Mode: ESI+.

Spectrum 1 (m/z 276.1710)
# TOP (50-100%)
116.0699 [C5H10NO2+ (loss of C10H12N2)],136.0763 [C8H10NO+ (loss of C7H12N2O)],276.1716 [C15H22N3O2+ precursor]
# HIGH (15-50%)
91.0534 [C7H7+ (loss of C8H15N3O2)],120.0803 [C8H10N+ (loss of C7H12N2O2)],259.1437 [C15H19N2O2+ (loss of NH3)]
# MID (4-15%)
84.0809 [C5H10N+ (loss of C10H12N2O2)],112.0779,114.0533,119.0480 [C8H7O+ (loss of C7H15N3O)],175.0842,186.1285 [C13H16N+ (loss of C2H6N2O2)],231.1505,260.1514 [C15H20N2O2+•],262.1086
# LOW (0-4%)
85.0529,86.0613,107.0484,113.0361,116.0313,121.0615,121.0819,129.1033,130.0657,147.0439,147.0876,176.0905,242.1453
Annotation: Likely formula C15H21N3O2 ([M+H]+, ion C15H22N3O2+). Confidence 0.71. Retention time: 36 s.
Possible structures for C15H21N3O2 [M+H]+ (probability): 22% 3-(4-aminobutyl)-6-benzylpiperazine-2,5-dione, NCCCCC1NC(=O)C(Cc2ccccc2)NC1=O; 6% CC(C)C1(C)N=C(C(N)Cc2ccc(O)cc2)NC1=O; 72% other

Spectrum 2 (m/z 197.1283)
# TOP (50-100%)
197.1280 [C10H17N2O2+ precursor]
# HIGH (15-50%)
120.0811 [C8H10N+ (loss of C2H7NO2)],169.1330 [C9H17N2O+ (loss of CO)]
# MID (4-15%)
98.0621,103.0541 [C8H7+ (loss of C2H10N2O2)],137.0658,138.0937,140.9787,141.1295,154.0747,181.0948
# LOW (0-4%)
95.0859 [C7H11+ (loss of C3H6N2O2)],100.0756 [C5H10NO+ (loss of C5H7NO)],103.0840,124.0941,137.1060 [C8H13N2+ (loss of C2H4O2)],143.1247,173.0133,179.0781
Annotation: Composition C10H17N2O2+; not identified further. Confidence 0.93. Retention time: 41 s.

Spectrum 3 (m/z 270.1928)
# TOP (50-100%)
211.1447 [C11H19N2O2+ (loss of CH5N3)],270.1924 [C12H24N5O2+ precursor]
# HIGH (15-50%)
183.1503
# MID (4-15%)
98.0601 [C5H8NO+ (loss of C7H16N4O)],113.1065 [C6H13N2+ (loss of C6H11N3O2)],141.1012 [C7H13N2O+ (loss of C5H11N3O)],166.1208,184.1496,212.1455
# LOW (0-4%)
85.0392 [C3H5N2O+ (loss of C9H19N3O)],86.0956 [C5H12N+ (loss of C7H12N4O2)],91.0567,97.0718,109.1049,112.0861,125.0690,138.0831,138.1242,155.0807,155.0979,165.1350 [C5H17N4O2+ (loss of C7H7N)],168.1260,182.1634 [C10H20N3+ (loss of C2H4N2O2)],209.1326,239.0554,249.0531,253.1647 [C12H21N4O2+ (loss of NH3)],265.0239
Annotation: Likely formula C12H23N5O2 ([M+H]+, ion C12H24N5O2+). Confidence 0.95. Retention time: 42 s.
Possible structures for C12H23N5O2 [M+H]+ (probability): 44% cyclo(L-Leu-Arg), CC(C)CC1NC(=O)C(CCCNC(=N)N)NC1=O; 7% CCC(C)C1NC(=O)C(CCCNC(=N)N)NC1=O (in silico); 49% other

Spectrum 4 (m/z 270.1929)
# TOP (50-100%)
270.1922 [C12H24N5O2+ precursor]
# HIGH (15-50%)
211.1441 [C11H19N2O2+ (loss of CH5N3)]
# MID (4-15%)
98.0583,183.1481 [C10H19N2O+ (loss of C2H5N3O)],253.1647 [C12H21N4O2+ (loss of NH3)]
# LOW (0-4%)
85.0413,86.0948,96.0804,113.1080,120.0797,138.1258,141.1020 [C7H13N2O+ (loss of C5H11N3O)],155.0792,165.1326,166.1203 [C8H14N4+•],182.1705,184.1533,186.1271,212.1471,213.1482,228.1692
Annotation: Likely formula C12H23N5O2 ([M+H]+, ion C12H24N5O2+). Likely class: Carboxylic acids and derivatives. Confidence 0.97. Retention time: 42 s.
Possible structures for C12H23N5O2 [M+H]+ (probability): 44% cyclo(L-Leu-Arg), CC(C)CC1NC(=O)C(CCCNC(=N)N)NC1=O; 7% CCC(C)C1NC(=O)C(CCCNC(=N)N)NC1=O (in silico); 49% other

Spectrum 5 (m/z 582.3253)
# TOP (50-100%)
582.3239 [C26H44N7O8+ precursor]
# HIGH (15-50%)
129.1016 [C6H13N2O+],215.1405 [C13H17N3+•]
# MID (4-15%)
84.0793,222.1191 [C6H16N5O4+],240.1326 [C11H18N3O3+],368.1923 [C16H26N5O5+]
# LOW (0-4%)
84.0442 [C4H6NO+],116.0665,129.0696 [C10H9+],130.1055,143.0807,167.0774,171.0510,180.0862,195.0739,195.1098,196.1088,200.1001,205.1040,212.1004,216.1407,239.1503 [C11H19N4O2+],240.0996,351.1813 [C19H27O6+],416.2251,471.2261 [C24H31N4O6+ (loss of C2H13N3O2)],489.6928
Annotation: Likely formula C26H43N7O8 ([M+H]+, ion C26H44N7O8+). Confidence 0.95. Retention time: 43 s.

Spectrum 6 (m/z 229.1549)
# TOP (50-100%)
86.0960 [C5H12N+ (loss of C6H9NO3)],116.0710 [C5H10NO2+ (loss of C6H11NO)],229.1540 [C11H21N2O3+ precursor]
# HIGH (15-50%)
211.1080
# MID (4-15%)
118.0833,132.1013 [C6H14NO2+ (loss of C5H7NO)],141.1016 [C7H13N2O+ (loss of C4H8O2)],211.1431 [C11H19N2O2+ (loss of H2O)]
# LOW (0-4%)
86.0628,98.0593,100.0702,117.0742,121.0718,153.1056,169.0962,182.9540,185.0867,185.1440,187.0177,187.9518,189.1040,199.1073,204.9601,205.9015,209.0958,213.0683,213.1583,223.1566
Annotation: Likely formula C11H20N2O3 ([M+H]+, ion C11H21N2O3+). Likely class: Carboxylic acids and derivatives. Confidence 0.95. Retention time: 44 s.
Possible structures for C11H20N2O3 [M+H]+ (probability): 10% H-Ile-Pro-OH, CCC(C)C(N)C(=O)N1CCCC1C(=O)O; 6% Leucylproline, CC(C)CC(N)C(=O)N1CCCC1C(=O)O; 84% other

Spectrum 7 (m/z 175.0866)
# TOP (50-100%)
130.0647 [C9H8N+ (loss of CH3NO)],157.0761 [C10H9N2+ (loss of H2O)]
# HIGH (15-50%)
118.0657 [C8H8N+ (loss of C2H3NO)],158.0602 [C10H8NO+ (loss of NH3)],158.0777,175.0879 [C10H11N2O+ precursor]
# MID (4-15%)
104.0616,129.0562,133.0295,140.0494 [C10H6N+ (loss of H2O + NH3)],152.1006,156.0705,157.9942,159.0577
# LOW (0-4%)
91.0532,95.0284,110.0713,117.0546,130.9418,148.0237,152.0858,158.1969,161.9508,167.1043
Annotation: Likely formula C10H10N2O ([M+H]+, ion C10H11N2O+). Confidence 0.96. Retention time: 44 s.
Possible structures for C10H10N2O [M+H]+ (probability): 33% 2-amino-1-(1H-indol-3-yl)ethanone, NCC(=O)c1c[nH]c2ccccc12; 67% other

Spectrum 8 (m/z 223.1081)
# TOP (50-100%)
120.0806 [C8H10N+ phenylalanine immonium],166.0866 [C9H12NO2+ (*NC(Cc1ccccc1)C(=O)O)]
# HIGH (15-50%)
177.1025 [C10H13N2O+ (loss of CH2O2)]
# MID (4-15%)
103.0504 [C3H7N2O2+ (loss of C8H8O)],121.0834,141.9617,147.0469,167.0884,178.1104,223.1119
# LOW (0-4%)
88.0346,124.0865,130.9643,132.9576,134.0590,149.0118,157.1319,168.0967,171.1365,178.0735,213.0857
Annotation: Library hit: Glycyl-L-phenylalanine; C11H14N2O3; [M+H]+; NCC(=O)NC(Cc1ccccc1)C(=O)O. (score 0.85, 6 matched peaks). Retention time: 45 s.

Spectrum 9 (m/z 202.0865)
# TOP (50-100%)
159.0673 [C10H9NO+•],202.0854 [C12H12NO2+ precursor]
# HIGH (15-50%)
130.0653 [C9H8N+ (loss of C3H4O2)],158.0596 [C10H8NO+ (loss of C2H4O)],160.0728
# MID (4-15%)
110.0699,120.0795 [C8H10N+ (loss of C4H2O2)],143.0728,146.0600 [C9H8NO+ (loss of C3H4O)],166.0626
# LOW (0-4%)
114.0608,115.0729,118.0639,126.0654,132.0680,144.0791,160.1008,170.0634,174.9935,188.0703
Annotation: Composition C12H12NO2+; not identified further. Confidence 0.95. Retention time: 46 s.

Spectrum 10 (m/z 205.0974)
# TOP (50-100%)
188.0704 [C11H10NO2+ (loss of NH3)]
# HIGH (15-50%)
146.0594 [C9H8NO+ (loss of C2H5NO)]
# MID (4-15%)
118.0640 [C8H8N+ (loss of C3H5NO2)],132.0797 [C9H10N+ (loss of C2H3NO2)],143.0722,144.0798 [C10H10N+ (loss of CH3NO2)],159.0915 [C10H11N2+ (loss of CH2O2)],189.0740,205.0978 [C11H13N2O2+ precursor]
# LOW (0-4%)
115.0534 [C9H7+ (loss of C2H6N2O2)],117.0567,130.0637 [C9H8N+ (loss of C2H5NO2)],142.0647 [C10H8N+ (loss of CH5NO2)],147.0607,170.0596 [C11H8NO+ (loss of H2O + NH3)]
Annotation: [M+H]+, C11H12N2O2, NC(Cc1c[nH]c2ccccc12)C(=O)O, Tryptophan [level 2] The spectrum does not separate it from O=C(O)CNCc1c[nH]c2ccccc12. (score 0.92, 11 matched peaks). Retention time: 47 s.

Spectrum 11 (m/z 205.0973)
# TOP (50-100%)
188.0706 [C11H10NO2+ (loss of NH3)]
# HIGH (15-50%)
146.0596 [C9H8NO+ (loss of C2H5NO)]
# MID (4-15%)
118.0646 [C8H8N+ (loss of C3H5NO2)],132.0805 [C9H10N+ (loss of C2H3NO2)],143.0725,144.0801 [C10H10N+ (loss of CH3NO2)],159.0917 [C10H11N2+ (loss of CH2O2)],189.0741,205.0973 [C11H13N2O2+ precursor]
# LOW (0-4%)
115.0537 [C9H7+ (loss of C2H6N2O2)],117.0570,130.0645 [C9H8N+ (loss of C2H5NO2)],142.0648 [C10H8N+ (loss of CH5NO2)],147.0631,170.0598 [C11H8NO+ (loss of H2O + NH3)]
Annotation: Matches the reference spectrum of Tryptophan. Formula C11H12N2O2, ion [M+H]+, structure NC(Cc1c[nH]c2ccccc12)C(=O)O. The isomer O=C(O)CNCc1c[nH]c2ccccc12 fits about as well. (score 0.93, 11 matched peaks). Retention time: 48 s.

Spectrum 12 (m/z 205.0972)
# TOP (50-100%)
188.0705 [C11H10NO2+ (loss of NH3)]
# HIGH (15-50%)
146.0596 [C9H8NO+ (loss of C2H5NO)]
# MID (4-15%)
118.0642 [C8H8N+ (loss of C3H5NO2)],132.0805 [C9H10N+ (loss of C2H3NO2)],143.0723,144.0801 [C10H10N+ (loss of CH3NO2)],159.0913 [C10H11N2+ (loss of CH2O2)],189.0740,205.0970 [C11H13N2O2+ precursor]
# LOW (0-4%)
115.0534 [C9H7+ (loss of C2H6N2O2)],130.0646 [C9H8N+ (loss of C2H5NO2)],142.0645 [C10H8N+ (loss of CH5NO2)],170.0598 [C11H8NO+ (loss of H2O + NH3)]
Annotation: [M+H]+, C11H12N2O2, c1ccc2[nH]cc(CC(N)C(=O)O)c2c1, Tryptophan [level 2] The isomer O=C(O)CNCc1c[nH]c2ccccc12 fits about as well. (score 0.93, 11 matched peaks). Retention time: 48 s.

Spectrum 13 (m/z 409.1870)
# TOP (50-100%)
188.0703 [C11H10NO2+],205.0976 [C11H13N2O2+]
# HIGH (15-50%)
146.0598 [C9H8NO+]
# MID (4-15%)
118.0640 [C8H8N+],132.0798 [C9H10N+],143.0728,144.0805 [C10H10N+],159.0909 [C10H11N2+],170.0591 [C11H8NO+],189.0741,206.1012
# LOW (0-4%)
117.0565,130.0632,142.0649,147.0638
Annotation: Composition C22H25N4O4+; not identified further. Likely class: Indoles and derivatives. Confidence 0.99. Retention time: 49 s.

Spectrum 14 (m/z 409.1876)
# TOP (50-100%)
188.0714 [C11H10NO2+],205.0984
# HIGH (15-50%)
146.0600 [C9H8NO+]
# MID (4-15%)
118.0670,132.0803 [C9H10N+],143.0759,144.0794 [C10H10N+],159.0906 [C10H11N2+],189.0749,206.1017
# LOW (0-4%)
115.0566,117.0587
Annotation: Composition C22H25N4O4+; not identified further. Likely class: Indoles and derivatives. Confidence 0.99. Retention time: 51 s.

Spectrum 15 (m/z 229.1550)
# TOP (50-100%)
86.0951 [C5H12N+ (loss of C6H9NO3)],116.0695 [C5H10NO2+ (loss of C6H11NO)]
# HIGH (15-50%)
229.1550 [C11H21N2O3+ precursor]
# MID (4-15%)
84.0443 [C4H6NO+ (loss of C7H15NO2)],87.1004,118.0852 [C5H12NO2+ (loss of C6H9NO)],183.1137 [C9H15N2O2+ (loss of C2H6O)],211.1070
# LOW (0-4%)
141.0991,169.0984,181.0959
Annotation: Likely formula C11H20N2O3 ([M+H]+, ion C11H21N2O3+). Confidence 0.97. Retention time: 52 s.
Possible structures for C11H20N2O3 [M+H]+ (probability): 19% H-Ile-Pro-OH, CCC(C)C(N)C(=O)N1CCCC1C(=O)O; 10% Leucylproline, CC(C)CC(N)C(=O)N1CCCC1C(=O)O; 71% other

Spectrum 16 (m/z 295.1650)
# TOP (50-100%)
86.0958 [C5H12N+]
# HIGH (15-50%)
136.0770,182.0835 [C12H10N2+•],293.1199
# MID (4-15%)
84.0794 [C5H10N+],101.0689,111.1163 [C8H15+ (loss of C7H8N2O4)],120.0801 [C8H10N+ (loss of C7H13NO4)],123.0425 [C7H7O2+ (loss of C8H16N2O2)],129.0990,130.0646 [C9H8N+ (loss of C6H15NO4)],143.1179 [C7H15N2O+ (loss of C8H8O3)],147.1151 [C11H15+ (loss of C4H8N2O4)],163.0883,164.0922 [C6H14NO4+ (loss of C9H9N)],164.1125,165.0561,166.0841,173.1119,183.0825,195.0163,222.9330,225.0939,245.0856,249.0974,270.8160,280.1467,291.0802
Annotation: Likely formula C15H22N2O4 ([M+H]+, ion C15H23N2O4+). Confidence 0.92. Retention time: 63 s.
Possible structures for C15H22N2O4 [M+H]+ (probability): 14% H-Leu-Tyr-OH, CC(C)CC(N)C(=O)NC(Cc1ccc(O)cc1)C(=O)O; 8% Ile-Tyr, CCC(C)C(N)C(=O)NC(Cc1ccc(O)cc1)C(=O)O; 78% other

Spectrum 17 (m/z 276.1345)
# TOP (50-100%)
120.0802 [C8H10N+ (loss of C6H8N2O3)],231.1124 [C13H15N2O2+ (loss of CH3NO)],259.1078 [C14H15N2O3+ (loss of NH3)]
# MID (4-15%)
76.0373,84.0430 [C4H6NO+ (loss of C10H12N2O2)],84.0787,103.0538 [C8H7+ (loss of C6H11N3O3)],110.0700 [C5H8N3+ (loss of C9H10O3)],121.0842,125.0446,129.0968,133.0452,140.0770,156.0785,158.0964 [C11H12N+ (loss of C3H6N2O3)],165.0456,182.0848,186.0926,187.1443,192.1324,212.1393,213.8139,215.0709 [C13H11O3+ (loss of CH7N3)],226.0627,251.9843,260.1109,261.1161,276.1366 [C14H18N3O3+ precursor]
Annotation: Composition C14H18N3O3+; not identified further. Confidence 1.00. Retention time: 70 s.
Possible structures for C14H17N3O3 [M+H]+ (probability): 30% Cyclo(S-Phe-S-Gln), NC(=O)CCC1NC(=O)C(Cc2ccccc2)NC1=O; 70% other

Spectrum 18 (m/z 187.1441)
# TOP (50-100%)
86.0954 [C5H12N+ (loss of C4H7NO2)]
# HIGH (15-50%)
129.1015 [C6H13N2O+ (loss of C3H6O)],132.1028
# MID (4-15%)
84.0797 [C5H10N+ (loss of C4H9NO2)],98.9816,101.1122,108.0751,111.9502,120.0839,127.1278,141.9548,147.1091,160.9747,161.0737,162.9112,163.9396,180.0153,181.0102,183.0617
Annotation: Likely formula C9H18N2O2 ([M+H]+, ion C9H19N2O2+). Confidence 0.90. Retention time: 75 s.

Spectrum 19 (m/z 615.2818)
# TOP (50-100%)
247.1121,615.2820 [C26H43N6O9S+ precursor]
# HIGH (15-50%)
129.1026 [C6H13N2O+]
# MID (4-15%)
84.0442 [C4H6NO+],84.0794 [C5H10N+],181.0991 [C6H17N2O2S+],205.0972 [C11H13N2O2+],209.0931,351.1695 [C13H27N4O5S+],369.1826
# LOW (0-4%)
116.0730,133.0325 [C5H9O2S+],150.0589 [C5H12NO2S+],151.0856,165.0997,195.1147,222.1258,240.1074,240.1332,242.1346 [C7H20N3O6+],248.1162,249.1085,268.1393,286.1386,286.1573,370.1649,376.1311,597.2667 [C26H41N6O8S+ (loss of H2O)]
Annotation: Likely formula C26H42N6O9S ([M+H]+, ion C26H43N6O9S+). Confidence 0.91. Retention time: 84 s.
Possible structures for C26H42N6O9S [M+H]+ (probability): 23% CSCCC(NC(=O)C1CCCN1C(=O)C(CCC(=O)O)NC(=O)C(CCCCN)NC(=O)C1CCC(=O)N1)C(=O)O (in silico); 77% other

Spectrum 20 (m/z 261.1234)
# TOP (50-100%)
261.1227 [C14H17N2O3+ precursor]
# HIGH (15-50%)
107.0483 [C7H7O+ (loss of C7H10N2O2)],136.0748 [C8H10NO+ (loss of C6H7NO2)]
# MID (4-15%)
98.0584,154.0731 [C7H10N2O2+•],155.0801 [C7H11N2O2+ (loss of C7H6O)],233.1290 [C13H17N2O2+ (loss of CO)]
# LOW (0-4%)
91.0530 [C7H7+ (loss of C7H10N2O3)],113.0679,114.0532,119.0478 [C8H7O+ (loss of C6H10N2O2)],120.0793,137.0777,147.0388,156.0851,188.1060 [C12H14NO+ (loss of C2H3NO2)],234.1275
Annotation: Formula C14H16N2O3, ion [M+H]+. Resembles cyclo(tyrosyl-prolyl) (N1=C(O)C2CCCN2C(=O)C1Cc1ccc(O)cc1) but not peak for peak; possibly an isomer. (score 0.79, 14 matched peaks). Retention time: 86 s.

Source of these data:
Organism listed for the study: Homo sapiens
Acquired on: maXis
Method: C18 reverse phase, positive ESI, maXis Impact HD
Extract: SPE, 100% methanol elution
Material: culture supernatant
Medium: reinforced clostridial medium
Setting: anaerobic
Strain: Bacteroides fragilis CL03T12C07
Data set: HMP cultures full set
Tags: bacteria, cultures, gut
Accession: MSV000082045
